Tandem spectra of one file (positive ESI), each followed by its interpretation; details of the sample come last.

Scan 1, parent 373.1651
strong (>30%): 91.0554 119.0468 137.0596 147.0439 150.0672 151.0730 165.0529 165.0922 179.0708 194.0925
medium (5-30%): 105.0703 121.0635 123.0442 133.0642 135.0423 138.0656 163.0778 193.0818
Ion formula C21H25O6+; adduct and structure open. Observed at 3.0 min.
Peak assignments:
91.0554 C7H7+
105.0703 C8H9+
121.0635 C8H9O+
123.0442 C7H7O2+
133.0642 C9H9O+
135.0423 C8H7O2+
137.0596 C8H9O2+
147.0439 C9H7O2+
165.0529 C9H9O3+
165.0922 C10H13O2+
179.0708 C10H11O3+ (C11H14O3 lost)

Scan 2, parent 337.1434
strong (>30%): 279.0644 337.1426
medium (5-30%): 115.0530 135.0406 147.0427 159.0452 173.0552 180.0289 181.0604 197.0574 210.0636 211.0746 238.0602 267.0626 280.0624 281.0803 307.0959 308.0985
Ion C21H21O4+, likely [M+H]+ of C21H20O4; structure open. Observed at 3.2 min.
Peak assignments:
115.0530 C9H7+
147.0427 C9H7O2+ (C12H14O2 lost)
159.0452 C10H7O2+ (C11H14O2 lost)
197.0574 C13H9O2+ (C8H12O2 lost)
211.0746 C14H11O2+ (C7H10O2 lost)
267.0626 C16H11O4+ (C5H10 lost)
279.0644 C17H11O4+ (C4H10 lost)
281.0803 C17H13O4+ (C4H8 lost)
307.0959 C19H15O4+ (C2H6 lost)
337.1426 C21H21O4+ (precursor)

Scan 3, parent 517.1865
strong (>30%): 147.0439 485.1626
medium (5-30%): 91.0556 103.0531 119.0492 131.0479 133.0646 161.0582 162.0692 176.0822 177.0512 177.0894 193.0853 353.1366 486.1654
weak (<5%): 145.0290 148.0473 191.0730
Ion formula C30H29O8+; adduct and structure open. Observed at 3.4 min.
Peak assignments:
91.0556 C7H7+
103.0531 C8H7+
119.0492 C8H7O+
131.0479 C9H7O+
133.0646 C9H9O+
145.0290 C9H5O2+
147.0439 C9H7O2+
161.0582 C10H9O2+
177.0894 C11H13O2+
193.0853 C11H13O3+
485.1626 C29H25O7+ (CH4O lost)

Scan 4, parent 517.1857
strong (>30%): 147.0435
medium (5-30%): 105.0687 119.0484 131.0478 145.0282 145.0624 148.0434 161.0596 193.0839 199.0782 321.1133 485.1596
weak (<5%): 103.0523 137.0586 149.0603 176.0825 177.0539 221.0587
Ion formula C30H29O8+; adduct and structure open. Observed at 3.4 min.
Peak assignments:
105.0687 C8H9+
119.0484 C8H7O+
131.0478 C9H7O+
137.0586 C8H9O2+
145.0282 C9H5O2+
147.0435 C9H7O2+
149.0603 C9H9O2+
161.0596 C10H9O2+
177.0539 C10H9O3+
193.0839 C11H13O3+
221.0587 C15H9O2+
321.1133 C20H17O4+ (C10H12O4 lost)
485.1596 C29H25O7+ (CH4O lost)

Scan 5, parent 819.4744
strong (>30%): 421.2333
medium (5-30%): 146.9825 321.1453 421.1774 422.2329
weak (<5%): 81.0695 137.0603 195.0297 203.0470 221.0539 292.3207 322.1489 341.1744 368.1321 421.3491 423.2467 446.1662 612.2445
Ion formula C36H78NaO14P2+; adduct and structure open. Observed at 4.0 min.

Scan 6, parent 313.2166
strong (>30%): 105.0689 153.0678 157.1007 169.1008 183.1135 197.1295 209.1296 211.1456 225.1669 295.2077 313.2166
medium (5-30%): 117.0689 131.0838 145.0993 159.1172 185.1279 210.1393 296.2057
Ion formula C21H29O2+; adduct and structure open. Observed at 4.5 min.
Structure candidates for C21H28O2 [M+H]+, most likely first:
7% dydrogesterone, CC(=O)C1CCC2C3C=CC4=CC(=O)CCC4(C)C3CCC12C
5% C=C1C=C2CCC3C4CCC(=O)C4(C)CCC3C23COCC1C3
3% C=CCC1CC2(C)C(=O)CCC2C2CC=C3CC(=O)CCC3C12
85% other
Peak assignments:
105.0689 C8H9+
117.0689 C9H9+ (C12H20O2 lost)
131.0838 C10H11+ (C11H18O2 lost)
145.0993 C11H13+ (C10H16O2 lost)
157.1007 C12H13+ (C9H16O2 lost)
159.1172 C12H15+ (C9H14O2 lost)
169.1008 C13H13+ (C8H16O2 lost)
211.1456 C16H19+ (C5H10O2 lost)
295.2077 C21H27O+ (H2O lost)
313.2166 C21H29O2+ (precursor)

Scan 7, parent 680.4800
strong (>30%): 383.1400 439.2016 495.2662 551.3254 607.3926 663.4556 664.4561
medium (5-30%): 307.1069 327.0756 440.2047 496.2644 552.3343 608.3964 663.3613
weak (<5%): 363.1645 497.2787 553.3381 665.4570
Ion formula C42H67NO4P+; adduct and structure open. Likely class: Organic phosphoric acids and derivatives. Observed at 6.9 min.
Peak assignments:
307.1069 C16H20O4P+
327.0756 C18H16O4P+
383.1400 C22H24O4P+
439.2016 C26H32O4P+
495.2662 C30H40O4P+ (C12H27N lost)
496.2644 C29H39NO4P+ (C13H28 lost)
551.3254 C34H48O4P+ (C8H19N lost)
607.3926 C38H56O4P+ (C4H11N lost)
663.4556 C42H64O4P+ (NH3 lost)

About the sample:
Instrument: Maxis II HD Bruker q-TOF
Preparation in this study: Pooled pure compounds per plate column, analysed by LC-ESI-MS/MS on a Maxis II HD Bruker q-TOF in positive mode with one LC method.
Sample: run type: standard; material: 2-[(E)-3-(4-hydroxy-3-methoxyphenyl)prop-2-enoyl]oxybutanedioic acid
Title: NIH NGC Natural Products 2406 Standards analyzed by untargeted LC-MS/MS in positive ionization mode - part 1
